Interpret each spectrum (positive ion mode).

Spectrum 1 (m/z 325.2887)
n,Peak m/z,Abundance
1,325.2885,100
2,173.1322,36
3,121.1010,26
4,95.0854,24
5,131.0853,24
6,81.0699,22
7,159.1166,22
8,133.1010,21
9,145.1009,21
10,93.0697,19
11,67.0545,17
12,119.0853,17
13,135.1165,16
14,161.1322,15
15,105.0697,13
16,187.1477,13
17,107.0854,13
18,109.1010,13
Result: Composition C24H37+; not identified further. Estimated probability 0.94. It comes off at 4.6 min.
Peak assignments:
67.0545: C5H7+
81.0699: C6H9+
93.0697: C7H9+
95.0854: C7H11+
105.0697: C8H9+
107.0854: C8H11+
109.1010: C8H13+
119.0853: C9H11+
131.0853: C10H11+
133.1010: C10H13+
135.1165: C10H15+
145.1009: C11H13+
159.1166: C12H15+
161.1322: C12H17+
173.1322: C13H17+
187.1477: C14H19+
325.2885: C24H37+ precursor

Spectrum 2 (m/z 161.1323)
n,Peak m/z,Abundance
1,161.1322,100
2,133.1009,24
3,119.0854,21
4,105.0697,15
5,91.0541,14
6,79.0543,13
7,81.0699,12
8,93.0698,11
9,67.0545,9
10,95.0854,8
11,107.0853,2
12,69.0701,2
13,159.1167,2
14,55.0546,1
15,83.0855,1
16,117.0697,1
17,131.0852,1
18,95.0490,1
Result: Composition C12H17+; not identified further. Estimated probability 0.99. It comes off at 4.6 min.
Peak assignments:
67.0545: C5H7+ (C7H10 lost)
69.0701: C5H9+ (C7H8 lost)
79.0543: C6H7+ (C6H10 lost)
81.0699: C6H9+ (C6H8 lost)
91.0541: C7H7+ (C5H10 lost)
93.0698: C7H9+ (C5H8 lost)
95.0854: C7H11+ (C5H6 lost)
105.0697: C8H9+ (C4H8 lost)
107.0853: C8H11+ (C4H6 lost)
119.0854: C9H11+ (C3H6 lost)
133.1009: C10H13+ (C2H4 lost)
161.1322: C12H17+ precursor

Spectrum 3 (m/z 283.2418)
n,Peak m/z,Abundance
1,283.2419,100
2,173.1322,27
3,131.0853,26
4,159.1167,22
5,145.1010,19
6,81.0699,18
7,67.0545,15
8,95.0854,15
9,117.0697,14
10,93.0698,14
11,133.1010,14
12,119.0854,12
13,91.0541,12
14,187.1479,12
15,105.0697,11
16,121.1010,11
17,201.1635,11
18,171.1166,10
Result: Composition C21H31+; not identified further. Estimated probability 0.95. It comes off at 4.6 min.
Chance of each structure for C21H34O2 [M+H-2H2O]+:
8% C=CC1CCC2C3C(O)CC4CC(O)CCC4(C)C3CCC12C
8% C=CC1CCC2C3CCC4CC(O)CCC4(C)C3CC(O)C12C
84% not listed
Peak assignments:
67.0545: C5H7+
81.0699: C6H9+
91.0541: C7H7+
93.0698: C7H9+
95.0854: C7H11+
105.0697: C8H9+
117.0697: C9H9+
119.0854: C9H11+
131.0853: C10H11+
133.1010: C10H13+
145.1010: C11H13+
159.1167: C12H15+
171.1166: C13H15+
173.1322: C13H17+
187.1479: C14H19+ (C7H12 lost)
201.1635: C15H21+ (C6H10 lost)
283.2419: C21H31+ precursor

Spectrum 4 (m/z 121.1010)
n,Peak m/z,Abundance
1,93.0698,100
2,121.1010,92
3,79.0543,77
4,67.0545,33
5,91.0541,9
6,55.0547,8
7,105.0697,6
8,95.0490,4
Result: Composition C9H13+; not identified further. Estimated probability 1.00. It comes off at 4.6 min.
Peak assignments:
55.0547: C4H7+ (C5H6 lost)
67.0545: C5H7+ (C4H6 lost)
79.0543: C6H7+ (C3H6 lost)
91.0541: C7H7+ (C2H6 lost)
93.0698: C7H9+ (C2H4 lost)
105.0697: C8H9+ (CH4 lost)

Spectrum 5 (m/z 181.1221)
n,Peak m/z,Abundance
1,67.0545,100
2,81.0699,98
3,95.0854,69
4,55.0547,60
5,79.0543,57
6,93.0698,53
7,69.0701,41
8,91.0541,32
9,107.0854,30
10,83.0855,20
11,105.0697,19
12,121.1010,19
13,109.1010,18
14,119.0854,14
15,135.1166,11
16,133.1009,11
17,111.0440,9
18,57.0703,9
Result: Composition C11H17O2+; not identified further. Estimated probability 0.99. It comes off at 4.6 min.
Peak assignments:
55.0547: C4H7+
57.0703: C4H9+
67.0545: C5H7+
69.0701: C5H9+
79.0543: C6H7+
81.0699: C6H9+
83.0855: C6H11+ (C5H6O2 lost)
91.0541: C7H7+ (C4H10O2 lost)
93.0698: C7H9+ (C4H8O2 lost)
95.0854: C7H11+ (C4H6O2 lost)
105.0697: C8H9+ (C3H8O2 lost)
107.0854: C8H11+ (C3H6O2 lost)
109.1010: C8H13+ (C3H4O2 lost)
111.0440: C6H7O2+ (C5H10 lost)
119.0854: C9H11+ (C2H6O2 lost)
133.1009: C10H13+ (CH4O2 lost)
135.1166: C10H15+ (CH2O2 lost)

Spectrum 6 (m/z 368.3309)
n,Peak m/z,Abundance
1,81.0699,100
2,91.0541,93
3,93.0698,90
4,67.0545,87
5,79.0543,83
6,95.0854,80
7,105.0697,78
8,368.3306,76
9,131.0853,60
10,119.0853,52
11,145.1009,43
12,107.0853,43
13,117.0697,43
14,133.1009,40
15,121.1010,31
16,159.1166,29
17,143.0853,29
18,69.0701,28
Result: Ion formula probably C26H42N+. Estimated probability 0.68. It comes off at 4.6 min.
Peak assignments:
67.0545: C5H7+
69.0701: C5H9+
79.0543: C6H7+
81.0699: C6H9+
91.0541: C7H7+
93.0698: C7H9+
95.0854: C7H11+
105.0697: C8H9+
107.0853: C8H11+
117.0697: C9H9+
119.0853: C9H11+
131.0853: C10H11+
133.1009: C10H13+
143.0853: C11H11+
145.1009: C11H13+
159.1166: C12H15+
368.3306: C26H42N+ precursor

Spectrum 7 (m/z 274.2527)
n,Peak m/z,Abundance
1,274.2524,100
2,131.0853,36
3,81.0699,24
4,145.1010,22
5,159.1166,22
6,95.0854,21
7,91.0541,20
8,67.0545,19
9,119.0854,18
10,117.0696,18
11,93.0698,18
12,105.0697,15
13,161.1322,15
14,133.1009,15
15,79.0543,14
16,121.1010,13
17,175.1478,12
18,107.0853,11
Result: Composition C19H32N+; not identified further. Estimated probability 0.99. It comes off at 4.7 min.
Peak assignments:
67.0545: C5H7+
79.0543: C6H7+
81.0699: C6H9+
91.0541: C7H7+
93.0698: C7H9+
95.0854: C7H11+
105.0697: C8H9+
107.0853: C8H11+
117.0696: C9H9+
119.0854: C9H11+
131.0853: C10H11+
133.1009: C10H13+
145.1010: C11H13+
159.1166: C12H15+
161.1322: C12H17+
175.1478: C13H19+ (C6H13N lost)
274.2524: C19H32N+ precursor

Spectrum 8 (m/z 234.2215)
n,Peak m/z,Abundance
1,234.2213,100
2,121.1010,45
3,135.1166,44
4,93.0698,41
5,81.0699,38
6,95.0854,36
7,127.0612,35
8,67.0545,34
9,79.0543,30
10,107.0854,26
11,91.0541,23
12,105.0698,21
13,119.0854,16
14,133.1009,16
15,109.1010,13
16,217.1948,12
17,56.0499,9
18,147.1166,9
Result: Composition C16H28N+; not identified further. Estimated probability 1.00. It comes off at 4.7 min.
Peak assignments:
56.0499: C3H6N+
67.0545: C5H7+
79.0543: C6H7+
81.0699: C6H9+
91.0541: C7H7+
93.0698: C7H9+
95.0854: C7H11+
105.0698: C8H9+
107.0854: C8H11+
109.1010: C8H13+
119.0854: C9H11+
133.1009: C10H13+
135.1166: C10H15+ (C6H13N lost)
147.1166: C11H15+ (C5H13N lost)
217.1948: C16H25+ (NH3 lost)
234.2213: C16H28N+ precursor

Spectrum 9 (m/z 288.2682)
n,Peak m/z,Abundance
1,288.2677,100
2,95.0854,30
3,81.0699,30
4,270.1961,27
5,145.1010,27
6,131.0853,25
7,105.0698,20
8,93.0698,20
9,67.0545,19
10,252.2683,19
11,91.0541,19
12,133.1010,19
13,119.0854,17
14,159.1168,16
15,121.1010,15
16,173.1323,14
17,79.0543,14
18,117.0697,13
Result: Composition C20H34N+; not identified further. Estimated probability 0.99. It comes off at 4.7 min.
Chance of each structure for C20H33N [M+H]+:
30% icosa-5,8,11,14,17-pentaen-1-amine, CCC=CCC=CCC=CCC=CCC=CCCCCN
70% not listed
Peak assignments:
67.0545: C5H7+
79.0543: C6H7+
81.0699: C6H9+
91.0541: C7H7+
93.0698: C7H9+
95.0854: C7H11+
105.0698: C8H9+
117.0697: C9H9+
119.0854: C9H11+
131.0853: C10H11+
133.1010: C10H13+
145.1010: C11H13+
159.1168: C12H15+
173.1323: C13H17+
288.2677: C20H34N+ precursor

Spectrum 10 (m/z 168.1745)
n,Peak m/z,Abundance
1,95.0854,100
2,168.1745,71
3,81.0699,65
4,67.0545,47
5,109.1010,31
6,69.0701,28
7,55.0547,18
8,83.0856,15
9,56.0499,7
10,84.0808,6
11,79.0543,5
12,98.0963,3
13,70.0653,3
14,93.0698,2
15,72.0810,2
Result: Composition C11H22N+; not identified further. Estimated probability 1.00. It comes off at 4.7 min.
Peak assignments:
55.0547: C4H7+
56.0499: C3H6N+
67.0545: C5H7+
69.0701: C5H9+ (C6H13N lost)
79.0543: C6H7+ (C5H15N lost)
81.0699: C6H9+ (C5H13N lost)
83.0856: C6H11+ (C5H11N lost)
84.0808: C5H10N+ (C6H12 lost)
95.0854: C7H11+ (C4H11N lost)
109.1010: C8H13+ (C3H9N lost)
168.1745: C11H22N+ precursor

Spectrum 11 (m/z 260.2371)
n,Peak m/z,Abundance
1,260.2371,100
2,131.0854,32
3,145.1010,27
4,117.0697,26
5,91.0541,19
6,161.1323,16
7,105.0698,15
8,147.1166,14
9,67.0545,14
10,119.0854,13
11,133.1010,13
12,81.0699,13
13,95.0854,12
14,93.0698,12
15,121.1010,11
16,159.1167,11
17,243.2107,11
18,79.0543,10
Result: Composition C18H30N+; not identified further. Estimated probability 0.99. It comes off at 4.7 min.
Peak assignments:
67.0545: C5H7+
79.0543: C6H7+
81.0699: C6H9+
91.0541: C7H7+
93.0698: C7H9+
95.0854: C7H11+
105.0698: C8H9+
117.0697: C9H9+
119.0854: C9H11+
131.0854: C10H11+
133.1010: C10H13+
145.1010: C11H13+
147.1166: C11H15+
159.1167: C12H15+
161.1323: C12H17+ (C6H13N lost)
243.2107: C18H27+ (NH3 lost)
260.2371: C18H30N+ precursor

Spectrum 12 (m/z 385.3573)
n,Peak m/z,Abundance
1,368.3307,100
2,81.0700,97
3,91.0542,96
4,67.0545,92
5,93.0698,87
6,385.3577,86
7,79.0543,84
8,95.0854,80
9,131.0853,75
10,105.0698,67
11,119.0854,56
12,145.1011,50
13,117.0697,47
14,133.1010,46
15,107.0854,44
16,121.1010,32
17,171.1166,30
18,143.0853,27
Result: Ion C26H45N2+, likely [M+H]+ of C26H44N2; structure open. Estimated probability 0.82. It comes off at 4.7 min.
Peak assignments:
67.0545: C5H7+
79.0543: C6H7+
81.0700: C6H9+
91.0542: C7H7+
93.0698: C7H9+
95.0854: C7H11+
105.0698: C8H9+
107.0854: C8H11+
117.0697: C9H9+
119.0854: C9H11+
131.0853: C10H11+
133.1010: C10H13+
143.0853: C11H11+
145.1011: C11H13+
171.1166: C13H15+
368.3307: C26H42N+ (NH3 lost)
385.3577: C26H45N2+ precursor

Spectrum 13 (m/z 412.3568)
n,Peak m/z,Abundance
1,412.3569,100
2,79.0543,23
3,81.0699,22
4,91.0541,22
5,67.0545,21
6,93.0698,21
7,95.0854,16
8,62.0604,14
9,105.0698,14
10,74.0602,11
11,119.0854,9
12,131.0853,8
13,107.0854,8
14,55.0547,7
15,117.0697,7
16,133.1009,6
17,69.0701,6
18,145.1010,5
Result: Ion formula probably C28H46NO+. Estimated probability 0.90. It comes off at 4.7 min.
Peak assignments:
55.0547: C4H7+
62.0604: C2H8NO+
67.0545: C5H7+
69.0701: C5H9+
74.0602: C3H8NO+
79.0543: C6H7+
81.0699: C6H9+
91.0541: C7H7+
93.0698: C7H9+
95.0854: C7H11+
105.0698: C8H9+
107.0854: C8H11+
117.0697: C9H9+
119.0854: C9H11+
131.0853: C10H11+
133.1009: C10H13+
145.1010: C11H13+
412.3569: C28H46NO+ precursor

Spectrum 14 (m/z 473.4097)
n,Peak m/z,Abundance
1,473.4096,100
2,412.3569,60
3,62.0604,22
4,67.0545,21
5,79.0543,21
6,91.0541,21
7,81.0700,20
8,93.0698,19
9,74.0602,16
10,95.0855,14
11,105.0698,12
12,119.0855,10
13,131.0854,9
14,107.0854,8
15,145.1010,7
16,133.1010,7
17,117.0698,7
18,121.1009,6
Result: Ion C30H53N2O2+, likely [M+H]+ of C30H52N2O2; structure open. Estimated probability 0.82. It comes off at 4.7 min.
Peak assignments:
62.0604: C2H8NO+
67.0545: C5H7+
74.0602: C3H8NO+
79.0543: C6H7+
81.0700: C6H9+
91.0541: C7H7+
93.0698: C7H9+
95.0855: C7H11+
105.0698: C8H9+
107.0854: C8H11+
117.0698: C9H9+
119.0855: C9H11+
131.0854: C10H11+
133.1010: C10H13+
145.1010: C11H13+
412.3569: C28H46NO+ (C2H7NO lost)
473.4096: C30H53N2O2+ precursor

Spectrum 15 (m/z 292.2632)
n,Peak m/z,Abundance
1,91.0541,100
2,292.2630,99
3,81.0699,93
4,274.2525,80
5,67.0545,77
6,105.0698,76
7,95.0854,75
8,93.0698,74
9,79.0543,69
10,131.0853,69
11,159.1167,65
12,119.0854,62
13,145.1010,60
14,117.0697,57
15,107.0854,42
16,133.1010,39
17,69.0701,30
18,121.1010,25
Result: Composition C19H34NO+; not identified further. Estimated probability 1.00. It comes off at 4.7 min.
Peak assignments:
67.0545: C5H7+
69.0701: C5H9+
79.0543: C6H7+
81.0699: C6H9+
91.0541: C7H7+
93.0698: C7H9+
95.0854: C7H11+
105.0698: C8H9+
107.0854: C8H11+
117.0697: C9H9+
119.0854: C9H11+
131.0853: C10H11+
133.1010: C10H13+
145.1010: C11H13+
159.1167: C12H15+
274.2525: C19H32N+ (H2O lost)
292.2630: C19H34NO+ precursor

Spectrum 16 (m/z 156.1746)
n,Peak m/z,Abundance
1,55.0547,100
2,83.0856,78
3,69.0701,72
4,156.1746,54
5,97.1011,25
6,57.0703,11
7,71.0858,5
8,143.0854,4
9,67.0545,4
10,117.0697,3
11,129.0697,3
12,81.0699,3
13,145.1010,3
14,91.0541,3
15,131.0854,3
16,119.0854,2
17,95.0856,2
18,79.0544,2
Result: Composition C10H22N+; not identified further. Likely class: Organonitrogen compounds. Estimated probability 1.00. It comes off at 4.7 min.
Peak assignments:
55.0547: C4H7+
57.0703: C4H9+ (C6H13N lost)
67.0545: C5H7+ (C5H15N lost)
69.0701: C5H9+ (C5H13N lost)
71.0858: C5H11+ (C5H11N lost)
83.0856: C6H11+ (C4H11N lost)
97.1011: C7H13+ (C3H9N lost)
156.1746: C10H22N+ precursor

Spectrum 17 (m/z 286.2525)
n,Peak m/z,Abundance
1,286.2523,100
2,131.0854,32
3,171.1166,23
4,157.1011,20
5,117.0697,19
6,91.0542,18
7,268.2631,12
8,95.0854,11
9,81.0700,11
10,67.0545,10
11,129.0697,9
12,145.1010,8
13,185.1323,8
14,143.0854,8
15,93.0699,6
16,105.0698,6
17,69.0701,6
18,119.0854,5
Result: Composition C20H32N+; not identified further. Estimated probability 0.99. It comes off at 4.7 min.
Peak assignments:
67.0545: C5H7+
69.0701: C5H9+
81.0700: C6H9+
91.0542: C7H7+
93.0699: C7H9+
95.0854: C7H11+
105.0698: C8H9+
117.0697: C9H9+
119.0854: C9H11+
129.0697: C10H9+
131.0854: C10H11+
143.0854: C11H11+
145.1010: C11H13+
157.1011: C12H13+
171.1166: C13H15+
185.1323: C14H17+
286.2523: C20H32N+ precursor

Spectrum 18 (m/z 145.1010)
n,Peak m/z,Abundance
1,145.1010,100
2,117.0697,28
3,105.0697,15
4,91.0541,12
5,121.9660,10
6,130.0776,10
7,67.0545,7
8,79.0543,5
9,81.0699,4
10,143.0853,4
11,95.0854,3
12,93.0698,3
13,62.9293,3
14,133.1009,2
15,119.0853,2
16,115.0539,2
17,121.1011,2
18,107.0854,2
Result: Composition C11H13+; not identified further. Estimated probability 1.00. It comes off at 4.7 min.
Peak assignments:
67.0545: C5H7+ (C6H6 lost)
79.0543: C6H7+ (C5H6 lost)
81.0699: C6H9+ (C5H4 lost)
91.0541: C7H7+ (C4H6 lost)
93.0698: C7H9+ (C4H4 lost)
95.0854: C7H11+ (C4H2 lost)
105.0697: C8H9+ (C3H4 lost)
107.0854: C8H11+ (C3H2 lost)
115.0539: C9H7+ (C2H6 lost)
117.0697: C9H9+ (C2H4 lost)
119.0853: C9H11+ (C2H2 lost)
130.0776: C10H10+•
145.1010: C11H13+ precursor

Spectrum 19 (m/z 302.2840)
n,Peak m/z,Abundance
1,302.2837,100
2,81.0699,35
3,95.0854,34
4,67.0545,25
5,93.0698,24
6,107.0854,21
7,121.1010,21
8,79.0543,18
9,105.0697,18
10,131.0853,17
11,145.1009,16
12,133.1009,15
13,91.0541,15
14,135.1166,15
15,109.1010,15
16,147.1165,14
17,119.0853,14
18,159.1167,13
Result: Composition C21H36N+; not identified further. Estimated probability 0.99. It comes off at 4.7 min.
Peak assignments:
67.0545: C5H7+
79.0543: C6H7+
81.0699: C6H9+
91.0541: C7H7+
93.0698: C7H9+
95.0854: C7H11+
105.0697: C8H9+
107.0854: C8H11+
109.1010: C8H13+
119.0853: C9H11+
131.0853: C10H11+
133.1009: C10H13+
135.1166: C10H15+
145.1009: C11H13+
147.1165: C11H15+
159.1167: C12H15+
302.2837: C21H36N+ precursor

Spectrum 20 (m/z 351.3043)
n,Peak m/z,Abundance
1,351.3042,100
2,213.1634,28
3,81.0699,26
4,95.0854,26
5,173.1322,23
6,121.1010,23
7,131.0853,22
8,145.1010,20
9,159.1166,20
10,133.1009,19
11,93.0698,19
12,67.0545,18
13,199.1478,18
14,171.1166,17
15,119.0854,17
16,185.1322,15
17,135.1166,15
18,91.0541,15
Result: Ion formula probably C26H39+. Estimated probability 0.74. It comes off at 4.7 min.
Peak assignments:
67.0545: C5H7+
81.0699: C6H9+
91.0541: C7H7+
93.0698: C7H9+
95.0854: C7H11+
119.0854: C9H11+
131.0853: C10H11+
133.1009: C10H13+
135.1166: C10H15+
145.1010: C11H13+
159.1166: C12H15+
171.1166: C13H15+
173.1322: C13H17+
185.1322: C14H17+
199.1478: C15H19+
213.1634: C16H21+
351.3042: C26H39+ precursor

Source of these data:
Source given for the study: environmental samples
MS platform: Q Exactive
Method: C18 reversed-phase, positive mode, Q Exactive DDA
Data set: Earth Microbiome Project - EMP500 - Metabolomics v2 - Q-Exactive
